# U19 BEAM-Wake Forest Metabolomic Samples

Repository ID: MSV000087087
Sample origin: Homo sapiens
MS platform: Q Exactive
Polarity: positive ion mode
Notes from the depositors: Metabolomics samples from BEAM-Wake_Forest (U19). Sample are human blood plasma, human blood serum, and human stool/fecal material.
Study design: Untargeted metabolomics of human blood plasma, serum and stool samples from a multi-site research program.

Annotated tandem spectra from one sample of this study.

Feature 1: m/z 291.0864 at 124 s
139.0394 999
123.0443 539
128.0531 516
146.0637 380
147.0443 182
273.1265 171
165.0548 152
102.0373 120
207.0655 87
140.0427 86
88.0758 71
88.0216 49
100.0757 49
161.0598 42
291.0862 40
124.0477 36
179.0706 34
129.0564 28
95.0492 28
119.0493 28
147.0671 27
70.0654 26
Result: Likely formula C15H14O6 ([M+H]+, ion C15H15O6+). Estimated probability 1.00.
Assigned peaks: 123.0443 = C7H7O2+ | 139.0394 = C7H7O3+ | 147.0443 = C9H7O2+ | 161.0598 = C10H9O2+ | 165.0548 = C9H9O3+ | 207.0655 = C11H11O4+ (loss of C4H4O2) | 291.0862 = precursor
Chance of each structure for C15H14O6 [M+H]+: epicatechin, Oc1cc(O)c2c(c1)OC(c1ccc(O)c(O)c1)C(O)C2 0.13 | not listed 0.87

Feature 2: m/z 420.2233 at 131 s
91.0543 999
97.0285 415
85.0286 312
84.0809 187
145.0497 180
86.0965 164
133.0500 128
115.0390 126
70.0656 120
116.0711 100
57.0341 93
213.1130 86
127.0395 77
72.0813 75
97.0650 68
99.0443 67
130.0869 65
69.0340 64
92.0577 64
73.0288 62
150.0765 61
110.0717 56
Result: Likely formula C19H30O9 ([M+NH4]+, ion C19H34NO9+). Estimated probability 0.91.
Assigned peaks: 57.0341 = C3H5O+ | 69.0340 = C4H5O+ | 73.0288 = C3H5O2+ | 85.0286 = C4H5O2+ | 91.0543 = C7H7+ | 97.0285 = C5H5O2+ | 97.0650 = C6H9O+ | 99.0443 = C5H7O2+ | 115.0390 = C5H7O3+ | 127.0395 = C6H7O3+ | 133.0500 = C5H9O4+ | 145.0497 = C6H9O4+ | 150.0765 = C5H12NO4+ | 213.1130 = C11H17O4+

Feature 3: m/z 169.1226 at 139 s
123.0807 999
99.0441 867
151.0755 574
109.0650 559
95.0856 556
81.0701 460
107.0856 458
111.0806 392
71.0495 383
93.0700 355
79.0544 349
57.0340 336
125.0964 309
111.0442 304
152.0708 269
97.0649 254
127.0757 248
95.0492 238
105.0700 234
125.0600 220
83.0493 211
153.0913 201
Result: The ion is C10H17O2+. Estimated probability 1.00.
Assigned peaks: 57.0340 = C3H5O+ | 71.0495 = C4H7O+ (loss of C6H10O) | 79.0544 = C6H7+ (loss of C4H10O2) | 81.0701 = C6H9+ (loss of C4H8O2) | 83.0493 = C5H7O+ (loss of C5H10O) | 93.0700 = C7H9+ (loss of C3H8O2) | 95.0492 = C6H7O+ (loss of C4H10O) | 95.0856 = C7H11+ (loss of C3H6O2) | 97.0649 = C6H9O+ (loss of C4H8O) | 99.0441 = C5H7O2+ (loss of C5H10) | 105.0700 = C8H9+ (loss of C2H8O2) | 107.0856 = C8H11+ (loss of C2H6O2) | 109.0650 = C7H9O+ (loss of C3H8O) | 111.0442 = C6H7O2+ (loss of C4H10) | 111.0806 = C7H11O+ (loss of C3H6O) | 123.0807 = C8H11O+ (loss of C2H6O) | 125.0600 = C7H9O2+ (loss of C3H8) | 125.0964 = C8H13O+ (loss of C2H4O) | 127.0757 = C7H11O2+ (loss of C3H6) | 153.0913 = C9H13O2+ (loss of CH4)

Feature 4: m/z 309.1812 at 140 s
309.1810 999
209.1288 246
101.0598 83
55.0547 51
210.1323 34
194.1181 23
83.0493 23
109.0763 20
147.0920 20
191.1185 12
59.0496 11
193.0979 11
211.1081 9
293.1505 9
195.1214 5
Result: Ion formula probably C16H25N2O4+. Estimated probability 0.58.
Assigned peaks: 55.0547 = C4H7+ | 59.0496 = C3H7O+ | 83.0493 = C5H7O+ | 101.0598 = C5H9O2+ | 109.0763 = C6H9N2+ | 147.0920 = C9H11N2+ | 191.1185 = C11H15N2O+ | 193.0979 = C10H13N2O2+ | 194.1181 = C11H16NO2+ | 209.1288 = C11H17N2O2+ | 309.1810 = precursor

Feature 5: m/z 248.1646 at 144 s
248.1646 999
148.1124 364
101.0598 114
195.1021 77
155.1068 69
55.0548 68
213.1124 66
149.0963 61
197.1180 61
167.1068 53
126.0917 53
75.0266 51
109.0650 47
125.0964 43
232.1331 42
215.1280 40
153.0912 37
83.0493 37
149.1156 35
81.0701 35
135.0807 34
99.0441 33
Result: The ion is C15H22NO2+. Estimated probability 0.92.
Assigned peaks: 55.0548 = C4H7+ | 81.0701 = C6H9+ | 83.0493 = C5H7O+ | 99.0441 = C5H7O2+ | 101.0598 = C5H9O2+ | 109.0650 = C7H9O+ | 125.0964 = C8H13O+ | 126.0917 = C7H12NO+ | 135.0807 = C9H11O+ | 148.1124 = C10H14N+ | 149.0963 = C10H13O+ (loss of C5H9NO) | 153.0912 = C9H13O2+ (loss of C6H9N) | 155.1068 = C9H15O2+ (loss of C6H7N) | 167.1068 = C10H15O2+ (loss of C5H7N) | 232.1331 = C14H18NO2+ (loss of CH4) | 248.1646 = precursor

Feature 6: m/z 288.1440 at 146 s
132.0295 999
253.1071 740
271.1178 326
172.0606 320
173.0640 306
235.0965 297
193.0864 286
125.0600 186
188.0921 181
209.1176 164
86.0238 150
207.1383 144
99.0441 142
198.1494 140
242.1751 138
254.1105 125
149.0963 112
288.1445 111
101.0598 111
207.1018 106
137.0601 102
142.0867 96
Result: The ion is C13H22NO6+. Estimated probability 0.95.
Assigned peaks: 99.0441 = C5H7O2+ | 101.0598 = C5H9O2+ | 125.0600 = C7H9O2+ | 137.0601 = C8H9O2+ | 149.0963 = C10H13O+ | 172.0606 = C7H10NO4+ | 188.0921 = C8H14NO4+ | 193.0864 = C11H13O3+ (loss of C2H9NO3) | 198.1494 = C11H20NO2+ (loss of C2H2O4) | 207.1018 = C12H15O3+ (loss of CH7NO3) | 209.1176 = C12H17O3+ (loss of CH5NO3) | 235.0965 = C13H15O4+ (loss of 2 H2O + NH3) | 253.1071 = C13H17O5+ (loss of H2O + NH3) | 271.1178 = C13H19O6+ (loss of NH3) | 288.1445 = precursor

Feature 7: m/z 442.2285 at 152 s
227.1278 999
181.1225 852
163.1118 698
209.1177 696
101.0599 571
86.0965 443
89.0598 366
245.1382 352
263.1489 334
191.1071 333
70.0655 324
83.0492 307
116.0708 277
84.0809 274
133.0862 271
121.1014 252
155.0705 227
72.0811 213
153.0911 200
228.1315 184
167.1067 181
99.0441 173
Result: The ion is C18H36NO11+. Estimated probability 0.99.
Assigned peaks: 83.0492 = C5H7O+ | 89.0598 = C4H9O2+ | 99.0441 = C5H7O2+ | 101.0599 = C5H9O2+ | 121.1014 = C9H13+ | 133.0862 = C6H13O3+ | 153.0911 = C9H13O2+ | 155.0705 = C8H11O3+ | 163.1118 = C11H15O+ | 167.1067 = C10H15O2+ | 181.1225 = C11H17O2+ | 191.1071 = C12H15O2+ | 209.1177 = C12H17O3+ | 227.1278 = C12H19O4+ | 245.1382 = C12H21O5+ | 263.1489 = C12H23O6+

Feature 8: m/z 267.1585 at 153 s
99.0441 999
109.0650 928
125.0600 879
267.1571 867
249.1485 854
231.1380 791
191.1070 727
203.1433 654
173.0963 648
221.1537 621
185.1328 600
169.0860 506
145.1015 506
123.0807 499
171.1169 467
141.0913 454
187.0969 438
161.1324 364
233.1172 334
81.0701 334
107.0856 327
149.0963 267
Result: Unknown.

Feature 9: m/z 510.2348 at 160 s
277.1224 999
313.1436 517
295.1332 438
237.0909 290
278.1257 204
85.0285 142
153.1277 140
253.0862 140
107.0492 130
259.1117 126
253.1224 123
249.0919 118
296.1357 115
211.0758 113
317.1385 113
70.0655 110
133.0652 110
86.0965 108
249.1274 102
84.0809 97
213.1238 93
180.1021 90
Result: Likely formula C25H32O10 ([M+NH4]+, ion C25H36NO10+). Estimated probability 0.94.
Assigned peaks: 85.0285 = C4H5O2+ | 107.0492 = C7H7O+ | 133.0652 = C9H9O+ | 153.1277 = C10H17O+ | 180.1021 = C10H14NO2+ | 211.0758 = C14H11O2+ | 237.0909 = C16H13O2+ | 249.0919 = C17H13O2+ | 249.1274 = C18H17O+ | 253.0862 = C16H13O3+ | 253.1224 = C17H17O2+ | 259.1117 = C19H15O+ | 277.1224 = C19H17O2+ | 313.1436 = C19H21O4+ | 317.1385 = C18H21O5+

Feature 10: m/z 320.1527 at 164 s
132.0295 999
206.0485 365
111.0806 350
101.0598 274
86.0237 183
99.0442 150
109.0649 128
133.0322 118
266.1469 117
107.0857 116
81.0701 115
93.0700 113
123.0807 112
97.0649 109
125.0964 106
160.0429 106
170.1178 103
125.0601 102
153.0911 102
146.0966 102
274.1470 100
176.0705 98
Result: Ion formula probably C14H26NO5S+. Estimated probability 0.76.
Assigned peaks: 81.0701 = C6H9+ | 86.0237 = C3H4NO2+ | 93.0700 = C7H9+ | 97.0649 = C6H9O+ | 99.0442 = C5H7O2+ | 101.0598 = C5H9O2+ | 107.0857 = C8H11+ | 109.0649 = C7H9O+ | 111.0806 = C7H11O+ | 123.0807 = C8H11O+ | 125.0601 = C7H9O2+ | 125.0964 = C8H13O+ | 132.0295 = C4H6NO4+ | 146.0966 = C10H12N+ | 153.0911 = C9H13O2+ | 160.0429 = C6H10NO2S+ | 170.1178 = C9H16NO2+ | 176.0705 = C10H10NO2+ | 206.0485 = C7H12NO4S+ | 274.1470 = C13H24NO3S+ (loss of CH2O2)

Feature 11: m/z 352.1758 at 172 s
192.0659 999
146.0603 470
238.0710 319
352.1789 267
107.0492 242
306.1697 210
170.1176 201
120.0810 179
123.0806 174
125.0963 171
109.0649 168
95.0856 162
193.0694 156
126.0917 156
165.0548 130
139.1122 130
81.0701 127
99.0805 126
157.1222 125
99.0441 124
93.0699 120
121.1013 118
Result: Likely formula C18H25NO6 ([M+H]+, ion C18H26NO6+). Class: Carboxylic acids and derivatives. Estimated probability 0.87.
Assigned peaks: 81.0701 = C6H9+ | 93.0699 = C7H9+ | 95.0856 = C7H11+ | 99.0441 = C5H7O2+ | 99.0805 = C6H11O+ | 107.0492 = C7H7O+ | 109.0649 = C7H9O+ | 120.0810 = C8H10N+ | 121.1013 = C9H13+ | 123.0806 = C8H11O+ | 125.0963 = C8H13O+ | 126.0917 = C7H12NO+ | 139.1122 = C9H15O+ | 146.0603 = C9H8NO+ | 157.1222 = C9H17O2+ | 165.0548 = C9H9O3+ | 170.1176 = C9H16NO2+ | 192.0659 = C10H10NO3+ | 238.0710 = C11H12NO5+ | 306.1697 = C17H24NO4+ (loss of CH2O2) | 352.1789 = precursor

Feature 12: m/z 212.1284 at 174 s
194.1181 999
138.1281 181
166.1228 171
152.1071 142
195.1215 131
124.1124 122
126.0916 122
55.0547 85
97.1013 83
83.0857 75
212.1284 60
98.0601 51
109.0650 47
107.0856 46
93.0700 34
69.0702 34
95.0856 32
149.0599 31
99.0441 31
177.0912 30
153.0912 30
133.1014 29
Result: Likely formula C11H17NO3 ([M+H]+, ion C11H18NO3+). Estimated probability 0.84.
Assigned peaks: 55.0547 = C4H7+ | 83.0857 = C6H11+ | 97.1013 = C7H13+ | 98.0601 = C5H8NO+ | 107.0856 = C8H11+ | 109.0650 = C7H9O+ | 124.1124 = C8H14N+ (loss of C3H4O3) | 126.0916 = C7H12NO+ (loss of C4H6O2) | 138.1281 = C9H16N+ (loss of C2H2O3) | 152.1071 = C9H14NO+ (loss of C2H4O2) | 166.1228 = C10H16NO+ (loss of CH2O2) | 194.1181 = C11H16NO2+ (loss of H2O) | 212.1284 = precursor

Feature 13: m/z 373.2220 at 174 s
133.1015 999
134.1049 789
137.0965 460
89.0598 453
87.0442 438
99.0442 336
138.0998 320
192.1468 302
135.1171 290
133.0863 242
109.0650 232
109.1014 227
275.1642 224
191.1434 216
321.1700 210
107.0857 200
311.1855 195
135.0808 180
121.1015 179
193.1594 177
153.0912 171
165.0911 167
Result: Likely formula C19H32O7 ([M+H]+, ion C19H33O7+). Estimated probability 0.93.
Assigned peaks: 87.0442 = C4H7O2+ | 89.0598 = C4H9O2+ | 99.0442 = C5H7O2+ | 107.0857 = C8H11+ | 109.0650 = C7H9O+ | 109.1014 = C8H13+ | 121.1015 = C9H13+ | 133.0863 = C6H13O3+ | 133.1015 = C10H13+ | 135.0808 = C9H11O+ | 135.1171 = C10H15+ | 137.0965 = C9H13O+ | 153.0912 = C9H13O2+ | 165.0911 = C10H13O2+ | 191.1434 = C13H19O+ | 193.1594 = C13H21O+ | 275.1642 = C17H23O3+ (loss of C2H10O4) | 311.1855 = C17H27O5+ (loss of C2H6O2) | 321.1700 = C18H25O5+ (loss of CH8O2)

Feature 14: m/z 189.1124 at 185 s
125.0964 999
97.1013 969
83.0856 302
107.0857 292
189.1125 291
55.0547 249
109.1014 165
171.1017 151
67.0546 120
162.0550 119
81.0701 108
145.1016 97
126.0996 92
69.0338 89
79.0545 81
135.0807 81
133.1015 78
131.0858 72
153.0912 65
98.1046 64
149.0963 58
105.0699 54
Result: The ion is C9H17O4+. Class: Fatty Acyls. Estimated probability 1.00.
Assigned peaks: 55.0547 = C4H7+ | 67.0546 = C5H7+ | 69.0338 = C4H5O+ | 79.0545 = C6H7+ | 81.0701 = C6H9+ | 83.0856 = C6H11+ | 97.1013 = C7H13+ (loss of C2H4O4) | 105.0699 = C8H9+ (loss of CH8O4) | 107.0857 = C8H11+ (loss of CH6O4) | 109.1014 = C8H13+ (loss of CH4O4) | 125.0964 = C8H13O+ (loss of CH2O2 + H2O) | 135.0807 = C9H11O+ (loss of 3 H2O) | 153.0912 = C9H13O2+ (loss of 2 H2O) | 171.1017 = C9H15O3+ (loss of H2O) | 189.1125 = precursor

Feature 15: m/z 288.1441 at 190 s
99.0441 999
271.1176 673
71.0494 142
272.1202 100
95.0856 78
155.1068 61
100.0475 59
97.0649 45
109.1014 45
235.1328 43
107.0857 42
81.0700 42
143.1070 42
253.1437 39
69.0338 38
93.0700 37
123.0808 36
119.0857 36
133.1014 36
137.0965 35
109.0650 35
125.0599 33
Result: Likely formula C13H18O6 ([M+NH4]+, ion C13H22NO6+). Estimated probability 0.80.
Assigned peaks: 71.0494 = C4H7O+ | 81.0700 = C6H9+ | 95.0856 = C7H11+ | 97.0649 = C6H9O+ | 99.0441 = C5H7O2+ | 107.0857 = C8H11+ | 109.1014 = C8H13+ | 143.1070 = C8H15O2+ | 155.1068 = C9H15O2+ | 271.1176 = C13H19O6+ (loss of NH3)

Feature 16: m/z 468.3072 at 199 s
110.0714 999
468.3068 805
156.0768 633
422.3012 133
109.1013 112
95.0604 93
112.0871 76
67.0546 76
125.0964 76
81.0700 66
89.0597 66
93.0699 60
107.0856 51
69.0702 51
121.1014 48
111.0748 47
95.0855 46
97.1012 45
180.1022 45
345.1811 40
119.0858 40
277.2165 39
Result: Likely formula C24H41N3O6 ([M+H]+, ion C24H42N3O6+). Estimated probability 0.94.
Assigned peaks: 67.0546 = C5H7+ | 69.0702 = C5H9+ | 81.0700 = C6H9+ | 93.0699 = C7H9+ | 95.0604 = C5H7N2+ | 95.0855 = C7H11+ | 97.1012 = C7H13+ | 107.0856 = C8H11+ | 109.1013 = C8H13+ | 110.0714 = C5H8N3+ | 112.0871 = C5H10N3+ | 121.1014 = C9H13+ | 125.0964 = C8H13O+ | 156.0768 = C6H10N3O2+ | 180.1022 = C10H14NO2+ | 422.3012 = C23H40N3O4+ (loss of CH2O2) | 468.3068 = precursor

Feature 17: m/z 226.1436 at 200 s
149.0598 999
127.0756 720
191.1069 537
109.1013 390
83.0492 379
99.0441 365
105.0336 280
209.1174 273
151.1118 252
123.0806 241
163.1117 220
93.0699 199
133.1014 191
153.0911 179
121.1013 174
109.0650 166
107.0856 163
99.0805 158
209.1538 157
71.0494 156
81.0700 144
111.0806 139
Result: The ion is C12H20NO3+. Estimated probability 0.94.
Assigned peaks: 71.0494 = C4H7O+ | 81.0700 = C6H9+ | 83.0492 = C5H7O+ | 93.0699 = C7H9+ | 99.0441 = C5H7O2+ | 99.0805 = C6H11O+ | 105.0336 = C7H5O+ | 107.0856 = C8H11+ | 109.0650 = C7H9O+ | 109.1013 = C8H13+ | 111.0806 = C7H11O+ | 121.1013 = C9H13+ | 123.0806 = C8H11O+ | 127.0756 = C7H11O2+ (loss of C5H9NO) | 133.1014 = C10H13+ (loss of C2H7NO3) | 149.0598 = C9H9O2+ (loss of C3H11NO) | 151.1118 = C10H15O+ (loss of C2H5NO2) | 153.0911 = C9H13O2+ (loss of C3H7NO) | 163.1117 = C11H15O+ (loss of CH5NO2) | 191.1069 = C12H15O2+ (loss of H2O + NH3) | 209.1174 = C12H17O3+ (loss of NH3)

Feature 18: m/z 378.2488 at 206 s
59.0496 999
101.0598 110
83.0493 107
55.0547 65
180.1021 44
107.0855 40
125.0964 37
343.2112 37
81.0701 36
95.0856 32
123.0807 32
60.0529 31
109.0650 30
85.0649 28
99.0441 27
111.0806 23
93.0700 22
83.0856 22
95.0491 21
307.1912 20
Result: Likely formula C18H32O7 ([M+NH4]+, ion C18H36NO7+). Estimated probability 0.98.
Assigned peaks: 55.0547 = C4H7+ | 59.0496 = C3H7O+ | 83.0493 = C5H7O+ | 101.0598 = C5H9O2+ | 180.1021 = C10H14NO2+

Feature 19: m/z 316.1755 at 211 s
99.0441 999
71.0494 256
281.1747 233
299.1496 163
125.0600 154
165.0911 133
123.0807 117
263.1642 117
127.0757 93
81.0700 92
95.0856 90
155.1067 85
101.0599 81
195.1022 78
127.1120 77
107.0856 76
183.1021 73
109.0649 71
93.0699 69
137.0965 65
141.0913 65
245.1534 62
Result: Likely formula C15H22O6 ([M+NH4]+, ion C15H26NO6+). Estimated probability 0.97.
Assigned peaks: 71.0494 = C4H7O+ | 81.0700 = C6H9+ | 93.0699 = C7H9+ | 95.0856 = C7H11+ | 99.0441 = C5H7O2+ | 101.0599 = C5H9O2+ | 107.0856 = C8H11+ | 109.0649 = C7H9O+ | 123.0807 = C8H11O+ | 125.0600 = C7H9O2+ | 127.0757 = C7H11O2+ | 127.1120 = C8H15O+ | 137.0965 = C9H13O+ | 141.0913 = C8H13O2+ | 155.1067 = C9H15O2+ | 165.0911 = C10H13O2+ | 183.1021 = C10H15O3+ | 195.1022 = C11H15O3+ | 299.1496 = C15H23O6+ (loss of NH3)

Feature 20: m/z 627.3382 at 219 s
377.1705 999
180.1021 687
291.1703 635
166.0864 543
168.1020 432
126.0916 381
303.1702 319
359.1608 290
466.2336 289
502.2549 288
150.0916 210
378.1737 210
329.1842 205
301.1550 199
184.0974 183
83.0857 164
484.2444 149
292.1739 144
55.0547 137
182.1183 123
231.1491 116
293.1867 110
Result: Likely formula C33H46N4O8 ([M+H]+, ion C33H47N4O8+). Class: Tetrapyrroles and derivatives. Estimated probability 0.94.
Assigned peaks: 55.0547 = C4H7+ | 83.0857 = C6H11+ | 126.0916 = C7H12NO+ | 150.0916 = C9H12NO+ | 166.0864 = C9H12NO2+ | 168.1020 = C9H14NO2+ | 180.1021 = C10H14NO2+ | 182.1183 = C10H16NO2+ | 184.0974 = C9H14NO3+ | 231.1491 = C14H19N2O+ | 291.1703 = C16H23N2O3+ | 293.1867 = C16H25N2O3+ | 301.1550 = C17H21N2O3+ | 303.1702 = C17H23N2O3+ | 329.1842 = C16H27NO6+• | 359.1608 = C19H23N2O5+ | 377.1705 = C19H25N2O6+ | 466.2336 = C26H32N3O5+ | 484.2444 = C26H34N3O6+ | 502.2549 = C26H36N3O7+

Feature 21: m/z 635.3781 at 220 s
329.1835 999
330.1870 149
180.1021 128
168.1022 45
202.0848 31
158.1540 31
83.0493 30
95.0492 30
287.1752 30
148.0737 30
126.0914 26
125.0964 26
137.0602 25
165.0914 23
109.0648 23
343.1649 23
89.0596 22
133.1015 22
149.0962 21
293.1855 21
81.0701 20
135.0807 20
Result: No annotation.

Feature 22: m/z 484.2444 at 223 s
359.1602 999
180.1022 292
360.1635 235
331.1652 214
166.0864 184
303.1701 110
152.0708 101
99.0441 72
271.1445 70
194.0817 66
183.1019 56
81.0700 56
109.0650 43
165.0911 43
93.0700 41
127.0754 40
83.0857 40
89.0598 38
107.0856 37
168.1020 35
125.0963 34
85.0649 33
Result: Likely formula C26H33N3O6 ([M+H]+, ion C26H34N3O6+). Class: Tetrapyrroles and derivatives. Estimated probability 0.91.
Assigned peaks: 81.0700 = C6H9+ | 93.0700 = C7H9+ | 99.0441 = C5H7O2+ | 109.0650 = C7H9O+ | 127.0754 = C7H11O2+ | 152.0708 = C8H10NO2+ | 165.0911 = C10H13O2+ | 166.0864 = C9H12NO2+ | 180.1022 = C10H14NO2+ | 183.1019 = C10H15O3+ | 194.0817 = C10H12NO3+ | 271.1445 = C16H19N2O2+ | 303.1701 = C17H23N2O3+ | 331.1652 = C18H23N2O4+ | 359.1602 = C19H23N2O5+

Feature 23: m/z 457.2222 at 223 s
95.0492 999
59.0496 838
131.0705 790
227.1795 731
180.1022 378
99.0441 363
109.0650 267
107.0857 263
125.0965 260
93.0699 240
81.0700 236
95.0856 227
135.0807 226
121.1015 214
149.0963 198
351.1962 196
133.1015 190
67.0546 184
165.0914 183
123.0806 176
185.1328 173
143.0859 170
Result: The ion is C26H33O7+. Estimated probability 0.98.
Assigned peaks: 59.0496 = C3H7O+ | 67.0546 = C5H7+ | 81.0700 = C6H9+ | 93.0699 = C7H9+ | 95.0492 = C6H7O+ | 95.0856 = C7H11+ | 99.0441 = C5H7O2+ | 107.0857 = C8H11+ | 109.0650 = C7H9O+ | 121.1015 = C9H13+ | 123.0806 = C8H11O+ | 125.0965 = C8H13O+ | 131.0705 = C6H11O3+ | 133.1015 = C10H13+ | 135.0807 = C9H11O+ | 143.0859 = C11H11+ | 149.0963 = C10H13O+ | 165.0914 = C10H13O2+ | 185.1328 = C14H17+ | 227.1795 = C17H23+ | 351.1962 = C23H27O3+

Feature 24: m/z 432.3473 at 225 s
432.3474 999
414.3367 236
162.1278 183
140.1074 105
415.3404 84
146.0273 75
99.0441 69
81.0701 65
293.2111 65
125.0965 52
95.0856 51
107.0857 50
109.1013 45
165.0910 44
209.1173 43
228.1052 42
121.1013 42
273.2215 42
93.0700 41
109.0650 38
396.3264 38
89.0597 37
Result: Likely formula C27H45NO3 ([M+H]+, ion C27H46NO3+). Estimated probability 0.92.
Assigned peaks: 81.0701 = C6H9+ | 93.0700 = C7H9+ | 95.0856 = C7H11+ | 99.0441 = C5H7O2+ | 107.0857 = C8H11+ | 109.0650 = C7H9O+ | 109.1013 = C8H13+ | 121.1013 = C9H13+ | 125.0965 = C8H13O+ | 140.1074 = C8H14NO+ | 162.1278 = C11H16N+ | 165.0910 = C10H13O2+ | 209.1173 = C12H17O3+ | 273.2215 = C19H29O+ | 293.2111 = C18H29O3+ | 396.3264 = C27H42NO+ (loss of 2 H2O) | 414.3367 = C27H44NO2+ (loss of H2O) | 432.3474 = precursor
Chance of each structure for C27H45NO3 [M+H]+: CC1CNC2C(C)C3C(CC4C5CCC6CC(O)CCC6(C)C5CCC43C)OC2(O)C1 0.08 | CC1CNC2(CC1O)OC1CC3C4CCC5CC(O)CCC5(C)C4CCC3(C)C1C2C 0.05 | CC1CCC2C(C)C3CCC4(O)C(CC5C4CC(O)C4CC(O)CCC45C)C3CN2C1 0.03 | not listed 0.84

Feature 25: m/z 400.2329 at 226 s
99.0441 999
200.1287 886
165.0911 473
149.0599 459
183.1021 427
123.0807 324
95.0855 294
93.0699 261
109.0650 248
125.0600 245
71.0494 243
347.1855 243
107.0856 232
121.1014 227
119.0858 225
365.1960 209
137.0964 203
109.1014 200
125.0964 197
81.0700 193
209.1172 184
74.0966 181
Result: The ion is C20H34NO7+. Estimated probability 1.00.
Assigned peaks: 71.0494 = C4H7O+ | 81.0700 = C6H9+ | 93.0699 = C7H9+ | 95.0855 = C7H11+ | 99.0441 = C5H7O2+ | 107.0856 = C8H11+ | 109.0650 = C7H9O+ | 109.1014 = C8H13+ | 119.0858 = C9H11+ | 121.1014 = C9H13+ | 123.0807 = C8H11O+ | 125.0600 = C7H9O2+ | 125.0964 = C8H13O+ | 137.0964 = C9H13O+ | 149.0599 = C9H9O2+ | 165.0911 = C10H13O2+ | 183.1021 = C10H15O3+ | 200.1287 = C10H18NO3+ | 209.1172 = C12H17O3+ | 347.1855 = C20H27O5+ (loss of 2 H2O + NH3) | 365.1960 = C20H29O6+ (loss of H2O + NH3)
